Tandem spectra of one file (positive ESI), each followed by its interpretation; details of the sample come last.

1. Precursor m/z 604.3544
173.0810:100 "C8H13O4+"; 155.0704:49 "C8H11O3+"; 89.0598:47 "C4H9O2+"; 133.0859:32 "C6H13O3+"; 261.1331:21 "C12H21O6+";
217.1073:19 "C10H17O5+"; 111.0441:12 "C6H7O2+"; 305.1591:10 "C14H25O7+"; 177.1123:8 "C8H17O4+"; 569.3170:7 "C26H49O13+ (H2O + NH3 lost)";
129.0545:5 "C6H9O3+"; 459.2810:5 "C20H43O11+ (C6H11NO3 lost)"; 87.0442:5 "C4H7O2+"; 86.0965:4
Annotation: Ion C26H54NO14+, likely [M+NH4]+ of C26H50O14; structure open. Estimated probability 0.99. RT 7.5 min.
Possible structures for C26H50O14 [M+NH4]+ (probability): O=C(O)CCCCC(=O)OCCOCCOCCOCCOCCOCCOCCOCCOCCOCCO 43% | none of these 57%

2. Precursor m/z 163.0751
105.0336:100 "C7H5O+ (C3H6O lost)"; 163.0752:31 "C10H11O2+ precursor"; 139.9822:23; 131.0491:18 "C9H7O+ (CH4O lost)"; 116.9661:13;
103.0542:8 "C8H7+ (C2H4O2 lost)"; 151.0700:7; 140.0299:7; 95.0488:4 "C6H7O+ (C4H4O lost)"
Annotation: The ion is C10H11O2+. Estimated probability 0.92. RT 7.5 min.
Possible structures for C10H10O2 [M+H]+ (probability): Benzoylacetone, CC(=O)CC(=O)c1ccccc1 10% | Allyl benzoate, C=CCOC(=O)c1ccccc1 6% | none of these 84%

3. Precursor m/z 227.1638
109.1012:100 "C8H13+ (C5H10O3 lost)"; 151.1118:39 "C10H15O+ (C3H8O2 lost)"; 127.1118:38 "C8H15O+ (C5H8O2 lost)"; 123.0805:34 "C8H11O+ (C5H12O2 lost)"; 209.1537:32 "C13H21O2+ (H2O lost)";
125.0961:16; 191.1431:15 "C13H19O+ (2 H2O lost)"; 133.1012:15 "C10H13+ (C3H10O3 lost)"; 149.1326:14 "C11H17+ (C2H6O3 lost)"; 173.1326:12 "C13H17+ (3 H2O lost)";
99.0805:11; 99.0441:11 "C5H7O2+ (C8H16O lost)"; 121.1012:10 "C9H13+ (C4H10O3 lost)"; 107.0855:10 "C8H11+ (C5H12O3 lost)"; 167.1431:9 "C11H19O+ (C2H4O2 lost)";
93.0699:9 "C7H9+ (C6H14O3 lost)"; 95.0856:7 "C7H11+ (C6H12O3 lost)"; 169.1223:6 "C10H17O2+ (C3H6O lost)"
Annotation: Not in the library, but it fragments like 7-methylidene-10-oxo-4-propan-2-ylundec-5-enoic acid (C=C(C=CC(CCC(=O)O)C(C)C)CCC(C)=O) offset by -26.0157 = -C2H2. Ion C13H23O3+, neutral C13H22O3. The formula is firmer than the structure. RT 7.5 min.

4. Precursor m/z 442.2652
187.0966:100 "C9H15O4+"; 169.0860:17 "C9H13O3+"; 407.2277:15 "C19H35O9+ (H2O + NH3 lost)"; 231.1229:14 "C11H19O5+"; 275.1486:12;
89.0598:8 "C4H9O2+"; 143.0703:7 "C7H11O3+"; 319.1748:6; 133.0859:6 "C6H13O3+"; 125.0598:5 "C7H9O2+"
Annotation: Ion C19H40NO10+, likely [M+NH4]+ of C19H36O10; structure open. Estimated probability 0.97. RT 7.6 min.
Possible structures for C19H36O10 [M+NH4]+ (probability): O=C(O)CCCCCC(=O)OCCOCCOCCOCCOCCOCCO (in silico) 16% | none of these 84%

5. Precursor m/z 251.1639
251.1643:100 "C15H23O3+ precursor"; 169.1224:75 "C10H17O2+ (C5H6O lost)"; 133.1012:35 "C10H13+ (C5H10O3 lost)"; 233.1537:33 "C15H21O2+ (H2O lost)"; 93.0699:33 "C7H9+ (C8H14O3 lost)";
151.1119:27 "C10H15O+ (C5H8O2 lost)"; 111.0805:25 "C7H11O+ (C8H12O2 lost)"; 123.0805:22 "C8H11O+ (C7H12O2 lost)"; 85.0649:21 "C5H9O+ (C10H14O2 lost)"; 175.1118:20 "C12H15O+ (C3H8O2 lost)";
215.1433:16 "C15H19O+ (2 H2O lost)"; 135.0806:13 "C9H11O+ (C6H12O2 lost)"; 125.0961:11 "C8H13O+ (C7H10O2 lost)"; 109.0648:11 "C7H9O+ (C8H14O2 lost)"; 191.1431:11 "C13H19O+ (C2H4O2 lost)";
105.0700:11 "C8H9+ (C7H14O3 lost)"; 107.0855:10 "C8H11+ (C7H12O3 lost)"; 173.1326:9 "C13H17+ (C2H6O3 lost)"
Annotation: The ion is C15H23O3+. Estimated probability 1.00. RT 7.6 min.

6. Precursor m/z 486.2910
187.0965:100 "C9H15O4+"; 169.0860:21 "C9H13O3+"; 231.1228:18 "C11H19O5+"; 275.1487:15; 89.0597:13 "C4H9O2+";
451.2538:12 "C21H39O10+ (H2O + NH3 lost)"; 133.0859:9 "C6H13O3+"; 143.0703:8 "C7H11O3+"; 319.1748:7; 125.0597:6 "C7H9O2+"
Annotation: Ion C21H44NO11+, likely [M+NH4]+ of C21H40O11; structure open. Estimated probability 0.95. RT 7.6 min.
Possible structures for C21H40O11 [M+NH4]+ (probability): O=C(O)CCCCCC(=O)OCCOCCOCCOCCOCCOCCOCCO (in silico) 16% | none of these 84%

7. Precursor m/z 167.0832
111.0205:100 "C2H8O3P+ (C4H8 lost)"; 84.9598:16; 139.0518:16 "C4H12O3P+ (C2H4 lost)"
Annotation: Ion C6H16O3P+, likely [M+H]+ of C6H15O3P; structure open. Estimated probability 0.95. RT 7.7 min.
Possible structures for C6H15O3P [M+H]+ (probability): 1-[ethoxy(ethyl)phosphoryl]oxyethane, CCOP(=O)(CC)OCC 43% | Triethylphosphite, CCOP(OCC)OCC 10% | 2-diethoxyphosphanylethanol, CCOP(CCO)OCC 3% | none of these 44%

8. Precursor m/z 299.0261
184.0064:100 "C7H6NO3S+ (C3H5N3S lost)"; 299.0262:51 "C10H11N4O3S2+ precursor"; 136.0393:24 "C7H6NO2+ (C3H5N3OS2 lost)"; 148.0506:24 "C7H6N3O+ (C3H5NO2S2 lost)"; 120.0444:21 "C7H6NO+ (C3H5N3O2S2 lost)";
116.0277:19 "C3H6N3S+ (C7H5NO3S lost)"; 93.0335:12 "C6H5O+"; 138.0549:11 "C7H8NO2+ (C3H3N3OS2 lost)"; 108.0444:6 "C6H6NO+ (C4H5N3O2S2 lost)"
Annotation: Level 3: related to the [M+H]+ ion of sulfamethizole, Cc1nnc(NS(=O)(=O)c2ccc(N)cc2)s1, with +CO (+27.9949 Da). So [M+H]+ of C10H10N4O3S2. The scaffold is a hypothesis. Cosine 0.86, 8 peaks. RT 7.7 min.

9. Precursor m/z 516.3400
173.1173:100 "C9H17O3+"; 89.0597:26 "C4H9O2+"; 133.0859:20 "C6H13O3+"; 155.1067:12 "C9H15O2+"; 86.0965:9;
371.2275:7 "C16H35O9+ (C7H15NO2 lost)"; 177.1122:7 "C8H17O4+"; 217.1072:6 "C10H17O5+"
Annotation: Ion C23H50NO11+, likely [M+NH4]+ of C23H46O11; structure open. Estimated probability 0.99. RT 7.7 min.

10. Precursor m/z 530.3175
187.0965:100 "C9H15O4+"; 169.0860:22 "C9H13O3+"; 231.1228:19 "C11H19O5+"; 89.0598:18 "C4H9O2+"; 275.1486:17 "C13H23O6+";
133.0859:11 "C6H13O3+"; 495.2803:9 "C23H43O11+ (H2O + NH3 lost)"; 319.1748:8; 143.0703:8 "C7H11O3+"; 125.0597:7 "C7H9O2+"
Annotation: Ion C23H48NO12+, likely [M+NH4]+ of C23H44O12; structure open. Estimated probability 0.98. RT 7.7 min.
Possible structures for C23H44O12 [M+NH4]+ (probability): O=C(O)CCCCCC(=O)OCCOCCOCCOCCOCCOCCOCCOCCO (in silico) 16% | none of these 84%

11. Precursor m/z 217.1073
155.0703:100 "C8H11O3+ (C2H6O2 lost)"; 173.0809:95 "C8H13O4+ (C2H4O lost)"; 217.1072:79 "C10H17O5+ precursor"; 111.0441:59 "C6H7O2+ (C4H10O3 lost)"; 129.0546:23 "C6H9O3+ (C4H8O2 lost)";
83.0493:16 "C5H7O+ (C5H10O4 lost)"; 101.0597:15 "C5H9O2+ (C5H8O3 lost)"; 199.0965:12 "C10H15O4+ (H2O lost)"; 89.0597:10 "C4H9O2+ (C6H8O3 lost)"; 127.0754:5 "C7H11O2+ (C3H6O3 lost)"
Annotation: The ion is C10H17O5+. Estimated probability 0.99. RT 7.7 min.

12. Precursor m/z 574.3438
187.0965:100 "C9H15O4+"; 169.0860:23 "C9H13O3+"; 89.0598:22 "C4H9O2+"; 231.1228:21 "C11H19O5+"; 275.1486:18 "C13H23O6+";
133.0859:14 "C6H13O3+"; 143.0703:9 "C7H11O3+"; 319.1750:8; 125.0597:7 "C7H9O2+"; 539.3062:7 "C25H47O12+ (H2O + NH3 lost)"
Annotation: Ion C25H52NO13+, likely [M+NH4]+ of C25H48O13; structure open. Estimated probability 0.97. RT 7.7 min.
Possible structures for C25H48O13 [M+NH4]+ (probability): O=C(O)CCCCCC(=O)OCCOCCOCCOCCOCCOCCOCCOCCOCCO (in silico) 19% | none of these 81%

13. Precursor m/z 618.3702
187.0965:100 "C9H15O4+"; 89.0597:28 "C4H9O2+"; 169.0860:24 "C9H13O3+"; 231.1228:21 "C11H19O5+"; 133.0859:19 "C6H13O3+";
275.1485:18 "C13H23O6+"; 143.0703:9 "C7H11O3+"; 319.1748:9 "C15H27O7+"; 125.0597:8 "C7H9O2+"; 583.3326:5 "C27H51O13+ (H2O + NH3 lost)";
177.1122:4 "C8H17O4+"
Annotation: Ion C27H56NO14+, likely [M+NH4]+ of C27H52O14; structure open. Estimated probability 0.96. RT 7.8 min.
Possible structures for C27H52O14 [M+NH4]+ (probability): O=C(O)CCCCCC(=O)OCCOCCOCCOCCOCCOCCOCCOCCOCCOCCO (in silico) 16% | none of these 84%

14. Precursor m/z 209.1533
99.0441:100 "C5H7O2+ (C8H14 lost)"; 153.0911:76 "C9H13O2+ (C4H8 lost)"; 133.1012:47 "C10H13+ (C3H8O2 lost)"; 93.0699:36 "C7H9+ (C6H12O2 lost)"; 120.0809:26;
111.0805:23 "C7H11O+ (C6H10O lost)"; 173.1325:20 "C13H17+ (2 H2O lost)"; 107.0856:17 "C8H11+ (C5H10O2 lost)"; 191.1430:16 "C13H19O+ (H2O lost)"; 81.0701:15 "C6H9+ (C7H12O2 lost)";
109.0649:15 "C7H9O+ (C6H12O lost)"; 151.1119:15 "C10H15O+ (C3H6O lost)"; 135.0804:15 "C9H11O+ (C4H10O lost)"; 105.0698:13 "C8H9+ (C5H12O2 lost)"; 131.0855:12 "C10H11+ (C3H10O2 lost)";
149.0963:12 "C10H13O+ (C3H8O lost)"; 84.9598:12; 95.0855:10 "C7H11+ (C6H10O2 lost)"
Annotation: Precursor ion composition C13H21O2+; no structure assigned. RT 7.8 min.

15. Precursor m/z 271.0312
156.0115:100 "C6H6NO2S+ (piece *S(=O)(=O)c1ccc(N)cc1)"; 108.0444:33 "C6H6NO+ (C3H5N3OS2 lost)"; 271.0316:13 "C9H11N4O2S2+ precursor"; 92.0495:13 "C6H6N+ (piece *c1ccc(N)cc1)"; 110.0600:4 "C6H8NO+ (C3H3N3OS2 lost)"
Annotation: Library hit: sulfamethizole; C9H10N4O2S2; [M+H]+; Cc1nnc(NS(=O)(=O)c2ccc(N)cc2)s1. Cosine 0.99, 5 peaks. RT 7.8 min.

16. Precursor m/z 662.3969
187.0966:100 "C9H15O4+"; 89.0598:32 "C4H9O2+"; 169.0860:24 "C9H13O3+"; 133.0860:21 "C6H13O3+"; 231.1229:21 "C11H19O5+";
275.1487:17 "C13H23O6+"; 143.0703:10 "C7H11O3+"; 125.0597:8 "C7H9O2+"; 319.1751:8 "C15H27O7+"; 177.1123:5 "C8H17O4+";
87.0442:4 "C4H7O2+"
Annotation: Ion C29H60NO15+, likely [M+NH4]+ of C29H56O15; structure open. Estimated probability 0.93. RT 7.8 min.
Possible structures for C29H56O15 [M+NH4]+ (probability): O=C(O)CCCCCC(=O)OCCOCCOCCOCCOCCOCCOCCOCCOCCOCCOCCO (in silico) 6% | O=C(CCCCCC(=O)OCCOCCOCCOCCOCCOCCO)OCCOCCOCCOCCOCCO (in silico) 4% | none of these 90%

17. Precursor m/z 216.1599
167.1067:100 "C10H15O2+ (CH7NO lost)"; 198.1491:49 "C11H20NO2+ (H2O lost)"; 156.1749:30; 216.1581:29 "C11H22NO3+ precursor"; 139.1119:20 "C9H15O+ (C2H7NO2 lost)";
99.0803:20 "C6H11O+ (C5H11NO2 lost)"; 107.0854:20 "C8H11+ (C3H11NO3 lost)"; 185.1176:17 "C10H17O3+ (CH5N lost)"; 198.2218:16; 170.1172:15 "C9H16NO2+ (C2H6O lost)";
86.0965:15; 111.0439:14 "C6H7O2+ (C5H15NO lost)"; 121.1009:12 "C9H13+ (C2H9NO3 lost)"; 149.0960:12 "C10H13O+ (CH9NO2 lost)"; 134.1043:11;
114.0912:9; 83.0856:9 "C6H11+ (C5H11NO3 lost)"; 181.1220:9 "C11H17O2+ (H2O + NH3 lost)"
Annotation: The ion is C11H22NO3+. Estimated probability 1.00. RT 7.9 min.

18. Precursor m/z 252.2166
207.1594:100 "C10H23O4+ (C2H7N lost)"; 89.0597:86 "C4H9O2+ (C8H21NO2 lost)"; 151.0964:51 "C6H15O4+ (C6H15N lost)"; 133.0858:36 "C6H13O3+ (C6H17NO lost)"; 252.2156:19 "C12H30NO4+ precursor";
145.1222:15; 101.0960:5 "C6H13O+ (C6H17NO3 lost)"
Annotation: Ion C12H30NO4+, likely [M+NH4]+ of C12H26O4; structure open. Estimated probability 0.96. RT 7.9 min.

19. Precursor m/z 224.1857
89.0597:100 "C4H9O2+ (piece *CCOCCO)"; 207.1591:39 "C10H23O4+ (NH3 lost)"; 151.0965:37 "C6H15O4+ (piece *OCCOCCOCCO)"; 133.0859:35; 101.0961:17 "C6H13O+ (piece *CCOCCCC)";
145.1223:16 "C8H17O2+ (piece *CCOCCOCCCC)"; 83.0856:5 "C6H11+ (C4H15NO4 lost)"
Annotation: Best structure, with high confidence: Triethylene glycol monobutyl ether, CCCCOCCOCCOCCO (C10H22O4, [M+NH4]+). Estimated probability 0.96. RT 7.9 min.
Possible structures for C10H22O4 [M+NH4]+ (probability): Triethylene glycol monobutyl ether, CCCCOCCOCCOCCO 96% | none of these 4%

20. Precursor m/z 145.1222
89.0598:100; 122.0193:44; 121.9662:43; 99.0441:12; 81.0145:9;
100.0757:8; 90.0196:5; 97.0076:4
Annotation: The ion is C8H17O2+. Likely class: Fatty Acyls. Possibly formed in the source. Estimated probability 0.99. RT 7.9 min.

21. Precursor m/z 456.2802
201.1120:100 "C10H17O4+"; 245.1382:13 "C12H21O5+"; 421.2433:12 "C20H37O9+ (H2O + NH3 lost)"; 289.1640:10; 89.0597:5 "C4H9O2+";
333.1904:5; 83.0856:5 "C6H11+"; 183.1016:4 "C10H15O3+"
Annotation: Ion C20H42NO10+, likely [M+NH4]+ of C20H38O10; structure open. Estimated probability 0.99. RT 7.9 min.
Possible structures for C20H38O10 [M+NH4]+ (probability): O=C(O)CCCCCCC(=O)OCCOCCOCCOCCOCCOCCO (in silico) 18% | none of these 82%

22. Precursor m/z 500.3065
201.1120:100 "C10H17O4+"; 245.1382:15 "C12H21O5+"; 289.1640:12; 89.0597:8 "C4H9O2+"; 465.2694:8 "C22H41O10+ (H2O + NH3 lost)";
83.0856:6 "C6H11+"; 183.1016:6 "C10H15O3+"; 133.0859:5 "C6H13O3+"; 333.1904:5
Annotation: Ion C22H46NO11+, likely [M+NH4]+ of C22H42O11; structure open. Estimated probability 0.97. RT 8.0 min.

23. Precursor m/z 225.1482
207.1381:100 "C13H19O2+ (H2O lost)"; 137.0962:21 "C9H13O+ (C4H8O2 lost)"; 149.0962:17 "C10H13O+ (C3H8O2 lost)"; 99.0441:16 "C5H7O2+ (C8H14O lost)"; 189.1275:14 "C13H17O+ (2 H2O lost)";
225.1446:9; 165.1273:7 "C11H17O+ (C2H4O2 lost)"; 147.1170:7 "C11H15+ (C2H6O3 lost)"; 119.0857:6 "C9H11+ (C4H10O3 lost)"; 107.0856:6 "C8H11+ (C5H10O3 lost)";
95.0855:5 "C7H11+ (C6H10O3 lost)"; 97.0649:5 "C6H9O+ (C7H12O2 lost)"; 127.0755:4 "C7H11O2+ (C6H10O lost)"; 121.1013:4 "C9H13+ (C4H8O3 lost)"; 93.0698:4 "C7H9+ (C6H12O3 lost)";
135.0808:4 "C9H11O+ (C4H10O2 lost)"
Annotation: Ion C13H21O3+, likely [M+H]+ of C13H20O3; structure open. Estimated probability 0.91. RT 8.0 min.

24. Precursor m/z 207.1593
89.0598:100 "C4H9O2+ (piece *CCOCCO)"; 133.0860:13 "C6H13O3+ (piece *CCOCCOCCO)"; 101.0962:12 "C6H13O+ (piece *CCOCCCC)"; 151.0965:8 "C6H15O4+ (piece *OCCOCCOCCO)"; 149.0964:8;
165.1140:7; 115.9642:7; 161.0122:6; 161.0963:5; 83.0857:5 "C6H11+ (C4H12O4 lost)";
119.0856:5 "C9H11+ (CH12O4 lost)"; 147.1170:4; 107.0705:4 "C4H11O3+ (piece *OCCOCCO)"
Annotation: Best structure, with high confidence: Triethylene glycol monobutyl ether, CCCCOCCOCCOCCO (C10H22O4, [M+H]+). Estimated probability 0.94. RT 8.0 min.
Possible structures for C10H22O4 [M+H]+ (probability): Triethylene glycol monobutyl ether, CCCCOCCOCCOCCO 94% | none of these 6%

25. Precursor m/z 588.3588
201.1121:100 "C10H17O4+"; 245.1383:19 "C12H21O5+"; 89.0597:17 "C4H9O2+"; 289.1641:14 "C14H25O6+"; 133.0859:10 "C6H13O3+";
183.1016:7 "C10H15O3+"; 333.1905:7; 83.0856:6 "C6H11+"; 553.3217:5 "C26H49O12+ (H2O + NH3 lost)"
Annotation: Ion C26H54NO13+, likely [M+NH4]+ of C26H50O13; structure open. Estimated probability 0.99. RT 8.0 min.
Possible structures for C26H50O13 [M+NH4]+ (probability): O=C(CCCCCCC(=O)OCCOCCOCCOCCOCCO)OCCOCCOCCOCCO (in silico) 19% | none of these 81%

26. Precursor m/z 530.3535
187.1329:100 "C10H19O3+"; 89.0598:14 "C4H9O2+"; 169.1224:14 "C10H17O2+"; 133.0859:10 "C6H13O3+"
Annotation: Ion C24H52NO11+, likely [M+NH4]+ of C24H48O11; structure open. Likely class: Fatty Acyls. Estimated probability 1.00. RT 8.0 min.
Possible structures for C24H48O11 [M+NH4]+ (probability): O=C(CCCCCCCO)OCCOCCOCCOCCOCCOCCOCCOCCO (in silico) 20% | none of these 80%

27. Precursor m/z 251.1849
89.0598:100 "C4H9O2+ (C8H18O3 lost)"; 133.0860:26 "C6H13O3+ (C6H14O2 lost)"; 251.1841:15 "C12H27O5+ precursor"; 145.1225:13 "C8H17O2+ (C4H10O3 lost)"; 101.0962:12 "C6H13O+ (C6H14O4 lost)";
173.1326:10; 233.1528:9; 195.1227:8 "C8H19O5+ (C4H8 lost)"; 133.1009:6; 215.1434:5;
145.1014:5; 83.0858:4 "C6H11+ (C6H16O5 lost)"; 177.1129:4 "C8H17O4+ (C4H10O lost)"
Annotation: C12H26O5, [M+H]+: Tetraethyleneglycol monobutyl ether or an isomer (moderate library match). CCCCOCCOCCOCCOCCO. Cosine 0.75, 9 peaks. RT 8.0 min.

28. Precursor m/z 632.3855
201.1120:100 "C10H17O4+"; 89.0597:20 "C4H9O2+"; 245.1382:20 "C12H21O5+"; 289.1639:14 "C14H25O6+"; 133.0858:13 "C6H13O3+";
83.0856:7 "C6H11+"; 183.1016:7 "C10H15O3+"; 333.1903:6 "C16H29O7+"
Annotation: Ion C28H58NO14+, likely [M+NH4]+ of C28H54O14; structure open. Estimated probability 0.99. RT 8.1 min.
Possible structures for C28H54O14 [M+NH4]+ (probability): O=C(CCCCCCC(=O)OCCOCCOCCOCCOCCO)OCCOCCOCCOCCOCCO (in silico) 13% | O=C(O)CCCCCCC(=O)OCCOCCOCCOCCOCCOCCOCCOCCOCCOCCO (in silico) 6% | none of these 81%

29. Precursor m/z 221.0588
221.0590:100 "C10H10ClN4+ precursor"; 186.0900:42 "C10H10N4+•"; 185.0822:16 "C10H9N4+ (HCl lost)"; 108.0682:5 "C6H8N2+•"
Annotation: Ion C10H10ClN4+, likely [M+H]+ of C10H9ClN4; structure open. Estimated probability 0.98. RT 8.1 min.
Possible structures for C10H9ClN4 [M+H]+ (probability): 4-N-(6-chloropyridazin-3-yl)benzene-1,4-diamine, Nc1ccc(Nc2ccc(Cl)nn2)cc1 15% | 4-N-(5-chloropyrimidin-2-yl)benzene-1,4-diamine, Nc1ccc(Nc2ncc(Cl)cn2)cc1 4% | Nc1ccc(Nc2nccc(Cl)n2)cc1 (in silico) 3% | none of these 78%
